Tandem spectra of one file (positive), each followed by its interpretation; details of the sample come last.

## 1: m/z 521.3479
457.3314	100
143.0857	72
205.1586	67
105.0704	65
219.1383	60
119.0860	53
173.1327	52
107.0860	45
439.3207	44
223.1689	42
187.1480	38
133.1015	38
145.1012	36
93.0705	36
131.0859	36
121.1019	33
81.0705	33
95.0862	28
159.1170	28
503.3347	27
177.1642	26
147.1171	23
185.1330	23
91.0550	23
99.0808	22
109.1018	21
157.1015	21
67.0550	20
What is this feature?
Likely formula C30H48O7 ([M+H]+, ion C30H49O7+). Estimated probability 0.77. Collision energy 27.5.
Fragment ions: m/z 67.0550 C5H7+; m/z 81.0705 C6H9+; m/z 91.0550 C7H7+; m/z 93.0705 C7H9+; m/z 95.0862 C7H11+; m/z 99.0808 C6H11O+; m/z 105.0704 C8H9+; m/z 107.0860 C8H11+; m/z 109.1018 C8H13+; m/z 119.0860 C9H11+; m/z 121.1019 C9H13+; m/z 131.0859 C10H11+; m/z 133.1015 C10H13+; m/z 143.0857 C11H11+; m/z 145.1012 C11H13+; m/z 147.1171 C11H15+; m/z 157.1015 C12H13+; m/z 159.1170 C12H15+; m/z 173.1327 C13H17+; m/z 177.1642 C13H21+; m/z 185.1330 C14H17+; m/z 187.1480 C14H19+; m/z 205.1586 C14H21O+; m/z 219.1383 C14H19O2+; m/z 223.1689 C14H23O2+; m/z 439.3207 C29H43O3+ (loss of CH6O4); m/z 457.3314 C29H45O4+ (loss of CH2O2 + H2O)

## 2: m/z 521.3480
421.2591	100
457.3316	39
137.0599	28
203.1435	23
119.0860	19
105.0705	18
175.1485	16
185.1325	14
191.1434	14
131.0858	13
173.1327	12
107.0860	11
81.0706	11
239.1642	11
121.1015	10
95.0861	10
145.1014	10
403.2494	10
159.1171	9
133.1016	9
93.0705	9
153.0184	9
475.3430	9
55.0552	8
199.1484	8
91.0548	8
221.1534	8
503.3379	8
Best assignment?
Likely formula C30H48O7 ([M+H]+, ion C30H49O7+). Estimated probability 0.84. Collision energy 27.5.
Fragment ions: m/z 55.0552 C4H7+; m/z 81.0706 C6H9+; m/z 91.0548 C7H7+; m/z 93.0705 C7H9+; m/z 95.0861 C7H11+; m/z 105.0705 C8H9+; m/z 107.0860 C8H11+; m/z 119.0860 C9H11+; m/z 121.1015 C9H13+; m/z 131.0858 C10H11+; m/z 133.1016 C10H13+; m/z 137.0599 C8H9O2+; m/z 145.1014 C11H13+; m/z 153.0184 C7H5O4+; m/z 159.1171 C12H15+; m/z 173.1327 C13H17+; m/z 175.1485 C13H19+; m/z 185.1325 C14H17+; m/z 191.1434 C13H19O+; m/z 199.1484 C15H19+; m/z 203.1435 C14H19O+; m/z 221.1534 C14H21O2+; m/z 239.1642 C14H23O3+; m/z 403.2494 C24H35O5+; m/z 421.2591 C24H37O6+; m/z 457.3316 C29H45O4+ (loss of CH2O2 + H2O); m/z 475.3430 C29H47O5+ (loss of CH2O2); m/z 503.3379 C30H47O6+ (loss of H2O)

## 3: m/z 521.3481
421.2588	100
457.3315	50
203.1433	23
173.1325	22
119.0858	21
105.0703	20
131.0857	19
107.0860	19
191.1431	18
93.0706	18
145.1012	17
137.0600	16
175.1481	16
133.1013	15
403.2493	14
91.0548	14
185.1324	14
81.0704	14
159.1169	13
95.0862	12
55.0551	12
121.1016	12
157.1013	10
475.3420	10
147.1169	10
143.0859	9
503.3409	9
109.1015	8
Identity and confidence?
Likely formula C30H48O7 ([M+H]+, ion C30H49O7+). Estimated probability 0.84. Collision energy 27.5.
Fragment ions: m/z 55.0551 C4H7+; m/z 81.0704 C6H9+; m/z 91.0548 C7H7+; m/z 93.0706 C7H9+; m/z 95.0862 C7H11+; m/z 105.0703 C8H9+; m/z 107.0860 C8H11+; m/z 109.1015 C8H13+; m/z 119.0858 C9H11+; m/z 121.1016 C9H13+; m/z 131.0857 C10H11+; m/z 133.1013 C10H13+; m/z 137.0600 C8H9O2+; m/z 143.0859 C11H11+; m/z 145.1012 C11H13+; m/z 147.1169 C11H15+; m/z 157.1013 C12H13+; m/z 159.1169 C12H15+; m/z 173.1325 C13H17+; m/z 175.1481 C13H19+; m/z 185.1324 C14H17+; m/z 191.1431 C13H19O+; m/z 203.1433 C14H19O+; m/z 403.2493 C24H35O5+; m/z 421.2588 C24H37O6+; m/z 457.3315 C29H45O4+ (loss of CH2O2 + H2O); m/z 475.3420 C29H47O5+ (loss of CH2O2)

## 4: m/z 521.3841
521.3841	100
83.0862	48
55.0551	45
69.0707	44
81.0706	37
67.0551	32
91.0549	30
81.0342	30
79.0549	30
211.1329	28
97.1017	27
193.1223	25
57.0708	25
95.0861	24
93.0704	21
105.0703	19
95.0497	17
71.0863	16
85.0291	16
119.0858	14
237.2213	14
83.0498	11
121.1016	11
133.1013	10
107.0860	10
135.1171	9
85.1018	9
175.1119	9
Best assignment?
Composition C31H53O6+; not identified further. Estimated probability 0.93. Collision energy 27.5.
Fragment ions: m/z 55.0551 C4H7+; m/z 57.0708 C4H9+; m/z 67.0551 C5H7+; m/z 69.0707 C5H9+; m/z 71.0863 C5H11+; m/z 79.0549 C6H7+; m/z 81.0342 C5H5O+; m/z 81.0706 C6H9+; m/z 83.0498 C5H7O+; m/z 83.0862 C6H11+; m/z 85.0291 C4H5O2+; m/z 85.1018 C6H13+; m/z 91.0549 C7H7+; m/z 93.0704 C7H9+; m/z 95.0497 C6H7O+; m/z 95.0861 C7H11+; m/z 97.1017 C7H13+; m/z 105.0703 C8H9+; m/z 107.0860 C8H11+; m/z 119.0858 C9H11+; m/z 121.1016 C9H13+; m/z 133.1013 C10H13+; m/z 135.1171 C10H15+; m/z 175.1119 C12H15O+; m/z 193.1223 C12H17O2+; m/z 211.1329 C12H19O3+; m/z 237.2213 C16H29O+; m/z 521.3841 precursor

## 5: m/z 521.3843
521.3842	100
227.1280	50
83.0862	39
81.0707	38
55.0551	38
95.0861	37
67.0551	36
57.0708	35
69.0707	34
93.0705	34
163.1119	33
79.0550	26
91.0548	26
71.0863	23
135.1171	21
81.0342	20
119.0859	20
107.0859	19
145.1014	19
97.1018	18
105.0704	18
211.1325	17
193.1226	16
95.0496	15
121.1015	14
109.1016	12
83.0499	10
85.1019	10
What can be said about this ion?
Composition C31H53O6+; not identified further. Estimated probability 0.93. Collision energy 27.5.
Fragment ions: m/z 55.0551 C4H7+; m/z 57.0708 C4H9+; m/z 67.0551 C5H7+; m/z 69.0707 C5H9+; m/z 71.0863 C5H11+; m/z 79.0550 C6H7+; m/z 81.0342 C5H5O+; m/z 81.0707 C6H9+; m/z 83.0499 C5H7O+; m/z 83.0862 C6H11+; m/z 85.1019 C6H13+; m/z 91.0548 C7H7+; m/z 93.0705 C7H9+; m/z 95.0496 C6H7O+; m/z 95.0861 C7H11+; m/z 97.1018 C7H13+; m/z 105.0704 C8H9+; m/z 107.0859 C8H11+; m/z 109.1016 C8H13+; m/z 119.0859 C9H11+; m/z 121.1015 C9H13+; m/z 135.1171 C10H15+; m/z 145.1014 C11H13+; m/z 163.1119 C11H15O+; m/z 193.1226 C12H17O2+; m/z 211.1325 C12H19O3+; m/z 227.1280 C12H19O4+; m/z 521.3842 precursor

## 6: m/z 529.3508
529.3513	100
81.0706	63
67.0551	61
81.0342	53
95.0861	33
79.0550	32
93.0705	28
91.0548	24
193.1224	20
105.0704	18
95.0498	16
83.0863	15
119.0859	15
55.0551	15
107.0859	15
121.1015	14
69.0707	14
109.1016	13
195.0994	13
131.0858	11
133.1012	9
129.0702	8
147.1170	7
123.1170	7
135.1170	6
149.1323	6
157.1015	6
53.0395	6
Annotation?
Composition C32H49O6+; not identified further. Estimated probability 0.98. Collision energy 27.5.
Fragment ions: m/z 53.0395 C4H5+; m/z 55.0551 C4H7+; m/z 67.0551 C5H7+; m/z 69.0707 C5H9+; m/z 79.0550 C6H7+; m/z 81.0342 C5H5O+; m/z 81.0706 C6H9+; m/z 83.0863 C6H11+; m/z 91.0548 C7H7+; m/z 93.0705 C7H9+; m/z 95.0498 C6H7O+; m/z 95.0861 C7H11+; m/z 105.0704 C8H9+; m/z 107.0859 C8H11+; m/z 109.1016 C8H13+; m/z 119.0859 C9H11+; m/z 121.1015 C9H13+; m/z 123.1170 C9H15+; m/z 129.0702 C10H9+; m/z 131.0858 C10H11+; m/z 133.1012 C10H13+; m/z 135.1170 C10H15+; m/z 147.1170 C11H15+; m/z 149.1323 C11H17+; m/z 157.1015 C12H13+; m/z 193.1224 C12H17O2+; m/z 529.3513 precursor

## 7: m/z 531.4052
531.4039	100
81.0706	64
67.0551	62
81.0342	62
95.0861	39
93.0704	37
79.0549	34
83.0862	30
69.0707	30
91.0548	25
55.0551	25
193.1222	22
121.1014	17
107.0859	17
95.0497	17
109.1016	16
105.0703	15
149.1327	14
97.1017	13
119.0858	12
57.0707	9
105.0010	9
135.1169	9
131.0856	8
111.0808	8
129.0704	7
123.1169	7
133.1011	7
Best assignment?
Composition C33H55O5+; not identified further. Estimated probability 0.99. Collision energy 27.5.
Fragment ions: m/z 55.0551 C4H7+; m/z 57.0707 C4H9+; m/z 67.0551 C5H7+; m/z 69.0707 C5H9+; m/z 79.0549 C6H7+; m/z 81.0342 C5H5O+; m/z 81.0706 C6H9+; m/z 83.0862 C6H11+; m/z 91.0548 C7H7+; m/z 93.0704 C7H9+; m/z 95.0497 C6H7O+; m/z 95.0861 C7H11+; m/z 97.1017 C7H13+; m/z 105.0703 C8H9+; m/z 107.0859 C8H11+; m/z 109.1016 C8H13+; m/z 111.0808 C7H11O+; m/z 119.0858 C9H11+; m/z 121.1014 C9H13+; m/z 123.1169 C9H15+; m/z 129.0704 C10H9+; m/z 131.0856 C10H11+; m/z 133.1011 C10H13+; m/z 135.1169 C10H15+; m/z 149.1327 C11H17+; m/z 193.1222 C12H17O2+; m/z 531.4039 precursor

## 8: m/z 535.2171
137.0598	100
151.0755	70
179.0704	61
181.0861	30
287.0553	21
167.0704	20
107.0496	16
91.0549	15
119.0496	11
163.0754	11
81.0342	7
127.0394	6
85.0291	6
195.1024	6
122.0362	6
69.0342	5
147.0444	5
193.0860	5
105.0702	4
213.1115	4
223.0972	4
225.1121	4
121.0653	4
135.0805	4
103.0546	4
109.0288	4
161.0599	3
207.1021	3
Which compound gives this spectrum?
Composition C27H35O11+; not identified further. Estimated probability 0.99. Collision energy 27.5.
Fragment ions: m/z 69.0342 C4H5O+; m/z 81.0342 C5H5O+; m/z 85.0291 C4H5O2+; m/z 91.0549 C7H7+; m/z 105.0702 C8H9+; m/z 107.0496 C7H7O+; m/z 119.0496 C8H7O+; m/z 127.0394 C6H7O3+; m/z 137.0598 C8H9O2+; m/z 147.0444 C9H7O2+; m/z 151.0755 C9H11O2+; m/z 163.0754 C10H11O2+; m/z 167.0704 C9H11O3+; m/z 179.0704 C10H11O3+; m/z 181.0861 C10H13O3+; m/z 193.0860 C11H13O3+; m/z 195.1024 C11H15O3+; m/z 223.0972 C12H15O4+; m/z 225.1121 C12H17O4+; m/z 287.0553 C15H11O6+

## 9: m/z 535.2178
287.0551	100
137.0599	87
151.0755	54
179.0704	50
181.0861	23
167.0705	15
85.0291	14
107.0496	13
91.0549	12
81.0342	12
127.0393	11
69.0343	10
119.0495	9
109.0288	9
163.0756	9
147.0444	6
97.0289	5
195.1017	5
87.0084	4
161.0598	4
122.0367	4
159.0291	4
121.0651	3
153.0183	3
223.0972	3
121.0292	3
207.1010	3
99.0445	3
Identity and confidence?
Composition C27H35O11+; not identified further. Estimated probability 0.99. Collision energy 27.5.
Fragment ions: m/z 69.0343 C4H5O+; m/z 81.0342 C5H5O+; m/z 85.0291 C4H5O2+; m/z 87.0084 C3H3O3+; m/z 91.0549 C7H7+; m/z 97.0289 C5H5O2+; m/z 107.0496 C7H7O+; m/z 109.0288 C6H5O2+; m/z 119.0495 C8H7O+; m/z 127.0393 C6H7O3+; m/z 137.0599 C8H9O2+; m/z 147.0444 C9H7O2+; m/z 151.0755 C9H11O2+; m/z 163.0756 C10H11O2+; m/z 167.0705 C9H11O3+; m/z 179.0704 C10H11O3+; m/z 181.0861 C10H13O3+; m/z 195.1017 C11H15O3+; m/z 287.0551 C15H11O6+

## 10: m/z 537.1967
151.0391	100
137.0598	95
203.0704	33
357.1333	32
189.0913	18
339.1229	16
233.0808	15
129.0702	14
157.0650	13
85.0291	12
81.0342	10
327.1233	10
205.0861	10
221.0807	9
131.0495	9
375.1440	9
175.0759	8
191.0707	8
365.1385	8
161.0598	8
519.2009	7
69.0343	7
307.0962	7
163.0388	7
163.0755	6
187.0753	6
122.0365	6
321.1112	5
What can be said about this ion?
Composition C26H33O12+; not identified further. Likely class: Lignan glycosides. Estimated probability 1.00. Collision energy 27.5.
Fragment ions: m/z 69.0343 C4H5O+; m/z 81.0342 C5H5O+; m/z 85.0291 C4H5O2+; m/z 129.0702 C10H9+; m/z 131.0495 C9H7O+; m/z 137.0598 C8H9O2+; m/z 151.0391 C8H7O3+; m/z 157.0650 C11H9O+; m/z 161.0598 C10H9O2+; m/z 163.0388 C9H7O3+; m/z 163.0755 C10H11O2+; m/z 175.0759 C11H11O2+; m/z 187.0753 C12H11O2+; m/z 189.0913 C12H13O2+; m/z 191.0707 C11H11O3+; m/z 203.0704 C12H11O3+; m/z 205.0861 C12H13O3+; m/z 221.0807 C12H13O4+; m/z 233.0808 C13H13O4+; m/z 327.1233 C19H19O5+; m/z 339.1229 C20H19O5+; m/z 357.1333 C20H21O6+; m/z 375.1440 C20H23O7+

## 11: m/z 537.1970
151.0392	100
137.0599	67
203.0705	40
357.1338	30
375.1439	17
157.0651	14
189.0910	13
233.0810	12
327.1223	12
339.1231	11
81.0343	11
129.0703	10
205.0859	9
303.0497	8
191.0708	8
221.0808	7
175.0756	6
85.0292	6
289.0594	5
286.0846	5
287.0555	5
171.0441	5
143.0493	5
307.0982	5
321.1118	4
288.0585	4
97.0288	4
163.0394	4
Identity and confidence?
Composition C26H33O12+; not identified further. Likely class: Lignan glycosides. Estimated probability 1.00. Collision energy 27.5.
Fragment ions: m/z 81.0343 C5H5O+; m/z 85.0292 C4H5O2+; m/z 129.0703 C10H9+; m/z 137.0599 C8H9O2+; m/z 143.0493 C10H7O+; m/z 151.0392 C8H7O3+; m/z 157.0651 C11H9O+; m/z 171.0441 C11H7O2+; m/z 175.0756 C11H11O2+; m/z 189.0910 C12H13O2+; m/z 191.0708 C11H11O3+; m/z 203.0705 C12H11O3+; m/z 205.0859 C12H13O3+; m/z 221.0808 C12H13O4+; m/z 233.0810 C13H13O4+; m/z 287.0555 C15H11O6+; m/z 303.0497 C15H11O7+; m/z 327.1223 C19H19O5+; m/z 339.1231 C20H19O5+; m/z 357.1338 C20H21O6+; m/z 375.1439 C20H23O7+

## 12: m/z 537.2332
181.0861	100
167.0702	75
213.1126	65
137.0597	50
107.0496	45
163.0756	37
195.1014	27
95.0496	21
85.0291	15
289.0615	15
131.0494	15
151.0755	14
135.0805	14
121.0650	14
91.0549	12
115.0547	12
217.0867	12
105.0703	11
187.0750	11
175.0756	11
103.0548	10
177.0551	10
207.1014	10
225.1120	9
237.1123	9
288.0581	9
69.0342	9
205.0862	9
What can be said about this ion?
Composition C27H37O11+; not identified further. Estimated probability 0.99. Collision energy 27.5.
Fragment ions: m/z 69.0342 C4H5O+; m/z 85.0291 C4H5O2+; m/z 91.0549 C7H7+; m/z 95.0496 C6H7O+; m/z 103.0548 C8H7+; m/z 105.0703 C8H9+; m/z 107.0496 C7H7O+; m/z 115.0547 C9H7+; m/z 121.0650 C8H9O+; m/z 131.0494 C9H7O+; m/z 135.0805 C9H11O+; m/z 137.0597 C8H9O2+; m/z 151.0755 C9H11O2+; m/z 163.0756 C10H11O2+; m/z 167.0702 C9H11O3+; m/z 175.0756 C11H11O2+; m/z 177.0551 C10H9O3+; m/z 181.0861 C10H13O3+; m/z 187.0750 C12H11O2+; m/z 195.1014 C11H15O3+; m/z 205.0862 C12H13O3+; m/z 207.1014 C12H15O3+; m/z 213.1126 C11H17O4+; m/z 217.0867 C13H13O3+; m/z 225.1120 C12H17O4+; m/z 237.1123 C13H17O4+

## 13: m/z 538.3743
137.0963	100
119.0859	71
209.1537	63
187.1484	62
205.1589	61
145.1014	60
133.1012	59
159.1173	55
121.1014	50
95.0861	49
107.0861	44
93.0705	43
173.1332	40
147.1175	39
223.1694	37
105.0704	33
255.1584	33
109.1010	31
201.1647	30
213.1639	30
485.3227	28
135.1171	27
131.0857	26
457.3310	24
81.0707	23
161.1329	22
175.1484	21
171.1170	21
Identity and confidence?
Likely formula C30H48O7 ([M+NH4]+, ion C30H52NO7+). Estimated probability 0.97. Collision energy 27.5.
Fragment ions: m/z 81.0707 C6H9+; m/z 93.0705 C7H9+; m/z 95.0861 C7H11+; m/z 105.0704 C8H9+; m/z 107.0861 C8H11+; m/z 109.1010 C8H13+; m/z 119.0859 C9H11+; m/z 121.1014 C9H13+; m/z 131.0857 C10H11+; m/z 133.1012 C10H13+; m/z 135.1171 C10H15+; m/z 137.0963 C9H13O+; m/z 145.1014 C11H13+; m/z 147.1175 C11H15+; m/z 159.1173 C12H15+; m/z 161.1329 C12H17+; m/z 171.1170 C13H15+; m/z 173.1332 C13H17+; m/z 175.1484 C13H19+; m/z 187.1484 C14H19+; m/z 201.1647 C15H21+; m/z 205.1589 C14H21O+; m/z 209.1537 C13H21O2+; m/z 213.1639 C16H21+; m/z 223.1694 C14H23O2+; m/z 457.3310 C29H45O4+ (loss of CH7NO3)

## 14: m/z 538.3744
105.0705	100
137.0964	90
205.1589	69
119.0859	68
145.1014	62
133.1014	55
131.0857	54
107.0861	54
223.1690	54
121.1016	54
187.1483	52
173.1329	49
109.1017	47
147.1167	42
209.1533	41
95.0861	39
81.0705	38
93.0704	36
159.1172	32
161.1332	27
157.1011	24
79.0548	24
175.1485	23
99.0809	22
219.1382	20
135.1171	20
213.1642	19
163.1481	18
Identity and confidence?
Likely formula C30H48O7 ([M+NH4]+, ion C30H52NO7+). Estimated probability 0.98. Collision energy 27.5.
Fragment ions: m/z 79.0548 C6H7+; m/z 81.0705 C6H9+; m/z 93.0704 C7H9+; m/z 95.0861 C7H11+; m/z 99.0809 C6H11O+; m/z 105.0705 C8H9+; m/z 107.0861 C8H11+; m/z 109.1017 C8H13+; m/z 119.0859 C9H11+; m/z 121.1016 C9H13+; m/z 131.0857 C10H11+; m/z 133.1014 C10H13+; m/z 135.1171 C10H15+; m/z 137.0964 C9H13O+; m/z 145.1014 C11H13+; m/z 147.1167 C11H15+; m/z 157.1011 C12H13+; m/z 159.1172 C12H15+; m/z 161.1332 C12H17+; m/z 163.1481 C12H19+; m/z 173.1329 C13H17+; m/z 175.1485 C13H19+; m/z 187.1483 C14H19+; m/z 205.1589 C14H21O+; m/z 209.1533 C13H21O2+; m/z 213.1642 C16H21+; m/z 219.1382 C14H19O2+; m/z 223.1690 C14H23O2+

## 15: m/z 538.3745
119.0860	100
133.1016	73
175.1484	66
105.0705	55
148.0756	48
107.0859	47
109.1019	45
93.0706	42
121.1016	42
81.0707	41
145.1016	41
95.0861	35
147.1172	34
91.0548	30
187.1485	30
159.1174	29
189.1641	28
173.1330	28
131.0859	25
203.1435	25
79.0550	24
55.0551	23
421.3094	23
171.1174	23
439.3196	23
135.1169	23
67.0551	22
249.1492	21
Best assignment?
Composition C30H52NO7+; not identified further. Estimated probability 0.98. Collision energy 27.5.
Fragment ions: m/z 55.0551 C4H7+; m/z 67.0551 C5H7+; m/z 79.0550 C6H7+; m/z 81.0707 C6H9+; m/z 91.0548 C7H7+; m/z 93.0706 C7H9+; m/z 95.0861 C7H11+; m/z 105.0705 C8H9+; m/z 107.0859 C8H11+; m/z 109.1019 C8H13+; m/z 119.0860 C9H11+; m/z 121.1016 C9H13+; m/z 131.0859 C10H11+; m/z 133.1016 C10H13+; m/z 135.1169 C10H15+; m/z 145.1016 C11H13+; m/z 147.1172 C11H15+; m/z 159.1174 C12H15+; m/z 171.1174 C13H15+; m/z 173.1330 C13H17+; m/z 175.1484 C13H19+; m/z 187.1485 C14H19+; m/z 189.1641 C14H21+; m/z 203.1435 C14H19O+; m/z 249.1492 C15H21O3+; m/z 421.3094 C29H41O2+

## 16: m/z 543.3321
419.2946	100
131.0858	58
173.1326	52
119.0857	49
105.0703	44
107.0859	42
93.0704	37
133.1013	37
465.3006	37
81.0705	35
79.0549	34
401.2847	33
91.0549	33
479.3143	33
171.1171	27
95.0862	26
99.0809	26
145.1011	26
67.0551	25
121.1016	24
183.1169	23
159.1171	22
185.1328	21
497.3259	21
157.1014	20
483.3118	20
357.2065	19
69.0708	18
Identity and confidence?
Likely formula C32H46O7 ([M+H]+, ion C32H47O7+). Estimated probability 0.84. Collision energy 27.5.
Fragment ions: m/z 67.0551 C5H7+; m/z 69.0708 C5H9+; m/z 79.0549 C6H7+; m/z 81.0705 C6H9+; m/z 91.0549 C7H7+; m/z 93.0704 C7H9+; m/z 95.0862 C7H11+; m/z 99.0809 C6H11O+; m/z 105.0703 C8H9+; m/z 107.0859 C8H11+; m/z 119.0857 C9H11+; m/z 121.1016 C9H13+; m/z 131.0858 C10H11+; m/z 133.1013 C10H13+; m/z 145.1011 C11H13+; m/z 157.1014 C12H13+; m/z 159.1171 C12H15+; m/z 171.1171 C13H15+; m/z 173.1326 C13H17+; m/z 183.1169 C14H15+; m/z 185.1328 C14H17+; m/z 357.2065 C22H29O4+; m/z 401.2847 C29H37O+; m/z 419.2946 C29H39O2+; m/z 465.3006 C30H41O4+ (loss of C2H6O3); m/z 483.3118 C30H43O5+ (loss of C2H4O2); m/z 497.3259 C31H45O5+ (loss of CH2O2)

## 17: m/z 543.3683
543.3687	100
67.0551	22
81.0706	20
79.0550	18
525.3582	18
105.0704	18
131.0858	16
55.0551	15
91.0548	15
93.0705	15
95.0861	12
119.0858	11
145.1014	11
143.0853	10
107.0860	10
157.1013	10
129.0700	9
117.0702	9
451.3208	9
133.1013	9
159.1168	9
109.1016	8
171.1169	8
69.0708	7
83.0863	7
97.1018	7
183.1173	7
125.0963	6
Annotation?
Composition C33H51O6+; not identified further. Estimated probability 0.98. Collision energy 27.5.
Fragment ions: m/z 55.0551 C4H7+; m/z 67.0551 C5H7+; m/z 69.0708 C5H9+; m/z 79.0550 C6H7+; m/z 81.0706 C6H9+; m/z 83.0863 C6H11+; m/z 91.0548 C7H7+; m/z 93.0705 C7H9+; m/z 95.0861 C7H11+; m/z 97.1018 C7H13+; m/z 105.0704 C8H9+; m/z 107.0860 C8H11+; m/z 109.1016 C8H13+; m/z 117.0702 C9H9+; m/z 119.0858 C9H11+; m/z 125.0963 C8H13O+; m/z 129.0700 C10H9+; m/z 131.0858 C10H11+; m/z 133.1013 C10H13+; m/z 143.0853 C11H11+; m/z 145.1014 C11H13+; m/z 157.1013 C12H13+; m/z 159.1168 C12H15+; m/z 171.1169 C13H15+; m/z 183.1173 C14H15+; m/z 451.3208 C30H43O3+ (loss of C3H8O3); m/z 525.3582 C33H49O5+ (loss of H2O); m/z 543.3687 precursor

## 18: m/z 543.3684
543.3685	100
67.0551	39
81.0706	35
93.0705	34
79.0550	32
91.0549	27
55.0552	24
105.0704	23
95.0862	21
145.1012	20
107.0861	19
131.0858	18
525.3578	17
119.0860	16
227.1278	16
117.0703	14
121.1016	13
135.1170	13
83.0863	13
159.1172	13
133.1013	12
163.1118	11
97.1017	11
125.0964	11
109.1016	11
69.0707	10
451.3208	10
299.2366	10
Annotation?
Composition C33H51O6+; not identified further. Estimated probability 0.98. Collision energy 27.5.
Fragment ions: m/z 55.0552 C4H7+; m/z 67.0551 C5H7+; m/z 69.0707 C5H9+; m/z 79.0550 C6H7+; m/z 81.0706 C6H9+; m/z 83.0863 C6H11+; m/z 91.0549 C7H7+; m/z 93.0705 C7H9+; m/z 95.0862 C7H11+; m/z 97.1017 C7H13+; m/z 105.0704 C8H9+; m/z 107.0861 C8H11+; m/z 109.1016 C8H13+; m/z 117.0703 C9H9+; m/z 119.0860 C9H11+; m/z 121.1016 C9H13+; m/z 125.0964 C8H13O+; m/z 131.0858 C10H11+; m/z 133.1013 C10H13+; m/z 135.1170 C10H15+; m/z 145.1012 C11H13+; m/z 159.1172 C12H15+; m/z 163.1118 C11H15O+; m/z 227.1278 C12H19O4+; m/z 299.2366 C21H31O+; m/z 451.3208 C30H43O3+ (loss of C3H8O3); m/z 525.3578 C33H49O5+ (loss of H2O); m/z 543.3685 precursor

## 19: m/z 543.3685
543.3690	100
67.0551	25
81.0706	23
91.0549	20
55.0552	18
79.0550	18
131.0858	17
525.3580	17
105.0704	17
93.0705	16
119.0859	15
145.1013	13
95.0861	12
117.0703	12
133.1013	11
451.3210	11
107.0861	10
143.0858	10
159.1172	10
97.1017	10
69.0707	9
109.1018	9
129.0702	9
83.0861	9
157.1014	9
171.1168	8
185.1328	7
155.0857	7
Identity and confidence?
Composition C33H51O6+; not identified further. Estimated probability 0.98. Collision energy 27.5.
Fragment ions: m/z 55.0552 C4H7+; m/z 67.0551 C5H7+; m/z 69.0707 C5H9+; m/z 79.0550 C6H7+; m/z 81.0706 C6H9+; m/z 83.0861 C6H11+; m/z 91.0549 C7H7+; m/z 93.0705 C7H9+; m/z 95.0861 C7H11+; m/z 97.1017 C7H13+; m/z 105.0704 C8H9+; m/z 107.0861 C8H11+; m/z 109.1018 C8H13+; m/z 117.0703 C9H9+; m/z 119.0859 C9H11+; m/z 129.0702 C10H9+; m/z 131.0858 C10H11+; m/z 133.1013 C10H13+; m/z 143.0858 C11H11+; m/z 145.1013 C11H13+; m/z 155.0857 C12H11+; m/z 157.1014 C12H13+; m/z 159.1172 C12H15+; m/z 171.1168 C13H15+; m/z 185.1328 C14H17+; m/z 451.3210 C30H43O3+ (loss of C3H8O3); m/z 525.3580 C33H49O5+ (loss of H2O); m/z 543.3690 precursor

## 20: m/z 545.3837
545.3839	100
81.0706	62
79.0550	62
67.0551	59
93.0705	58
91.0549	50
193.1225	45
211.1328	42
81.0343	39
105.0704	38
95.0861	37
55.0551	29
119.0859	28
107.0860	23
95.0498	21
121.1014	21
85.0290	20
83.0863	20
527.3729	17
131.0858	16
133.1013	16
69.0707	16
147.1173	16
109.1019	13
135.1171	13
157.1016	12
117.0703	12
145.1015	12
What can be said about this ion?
Composition C33H53O6+; not identified further. Estimated probability 0.94. Collision energy 27.5.
Fragment ions: m/z 55.0551 C4H7+; m/z 67.0551 C5H7+; m/z 69.0707 C5H9+; m/z 79.0550 C6H7+; m/z 81.0343 C5H5O+; m/z 81.0706 C6H9+; m/z 83.0863 C6H11+; m/z 85.0290 C4H5O2+; m/z 91.0549 C7H7+; m/z 93.0705 C7H9+; m/z 95.0498 C6H7O+; m/z 95.0861 C7H11+; m/z 105.0704 C8H9+; m/z 107.0860 C8H11+; m/z 109.1019 C8H13+; m/z 117.0703 C9H9+; m/z 119.0859 C9H11+; m/z 121.1014 C9H13+; m/z 131.0858 C10H11+; m/z 133.1013 C10H13+; m/z 135.1171 C10H15+; m/z 145.1015 C11H13+; m/z 147.1173 C11H15+; m/z 157.1016 C12H13+; m/z 193.1225 C12H17O2+; m/z 211.1328 C12H19O3+; m/z 527.3729 C33H51O5+ (loss of H2O); m/z 545.3839 precursor

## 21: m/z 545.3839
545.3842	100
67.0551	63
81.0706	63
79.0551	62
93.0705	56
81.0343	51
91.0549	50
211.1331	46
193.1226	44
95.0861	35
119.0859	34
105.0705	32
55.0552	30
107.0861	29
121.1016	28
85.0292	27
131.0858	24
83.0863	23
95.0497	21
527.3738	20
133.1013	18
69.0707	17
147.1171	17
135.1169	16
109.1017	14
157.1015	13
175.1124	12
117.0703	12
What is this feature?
Composition C33H53O6+; not identified further. Estimated probability 0.94. Collision energy 27.5.
Fragment ions: m/z 55.0552 C4H7+; m/z 67.0551 C5H7+; m/z 69.0707 C5H9+; m/z 79.0551 C6H7+; m/z 81.0343 C5H5O+; m/z 81.0706 C6H9+; m/z 83.0863 C6H11+; m/z 85.0292 C4H5O2+; m/z 91.0549 C7H7+; m/z 93.0705 C7H9+; m/z 95.0497 C6H7O+; m/z 95.0861 C7H11+; m/z 105.0705 C8H9+; m/z 107.0861 C8H11+; m/z 109.1017 C8H13+; m/z 117.0703 C9H9+; m/z 119.0859 C9H11+; m/z 121.1016 C9H13+; m/z 131.0858 C10H11+; m/z 133.1013 C10H13+; m/z 135.1169 C10H15+; m/z 147.1171 C11H15+; m/z 157.1015 C12H13+; m/z 175.1124 C12H15O+; m/z 193.1226 C12H17O2+; m/z 211.1331 C12H19O3+; m/z 527.3738 C33H51O5+ (loss of H2O); m/z 545.3842 precursor

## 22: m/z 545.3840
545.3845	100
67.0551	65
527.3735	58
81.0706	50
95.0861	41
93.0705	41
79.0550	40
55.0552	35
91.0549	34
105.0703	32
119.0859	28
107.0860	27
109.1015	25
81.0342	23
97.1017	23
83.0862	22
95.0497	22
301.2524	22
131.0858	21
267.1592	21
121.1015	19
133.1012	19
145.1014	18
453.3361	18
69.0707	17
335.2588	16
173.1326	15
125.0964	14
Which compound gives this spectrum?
Composition C33H53O6+; not identified further. Estimated probability 0.94. Collision energy 27.5.
Fragment ions: m/z 55.0552 C4H7+; m/z 67.0551 C5H7+; m/z 69.0707 C5H9+; m/z 79.0550 C6H7+; m/z 81.0342 C5H5O+; m/z 81.0706 C6H9+; m/z 83.0862 C6H11+; m/z 91.0549 C7H7+; m/z 93.0705 C7H9+; m/z 95.0497 C6H7O+; m/z 95.0861 C7H11+; m/z 97.1017 C7H13+; m/z 105.0703 C8H9+; m/z 107.0860 C8H11+; m/z 109.1015 C8H13+; m/z 119.0859 C9H11+; m/z 121.1015 C9H13+; m/z 125.0964 C8H13O+; m/z 131.0858 C10H11+; m/z 133.1012 C10H13+; m/z 145.1014 C11H13+; m/z 173.1326 C13H17+; m/z 267.1592 C15H23O4+; m/z 301.2524 C21H33O+; m/z 335.2588 C21H35O3+; m/z 453.3361 C30H45O3+ (loss of C3H8O3); m/z 527.3735 C33H51O5+ (loss of H2O); m/z 545.3845 precursor

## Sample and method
Source given for the study: Rosa multiflora
Acquired on: Q Exactive
Data set: Reference metabolome of Rosa multiflora, several tissues, redundant spectra removed
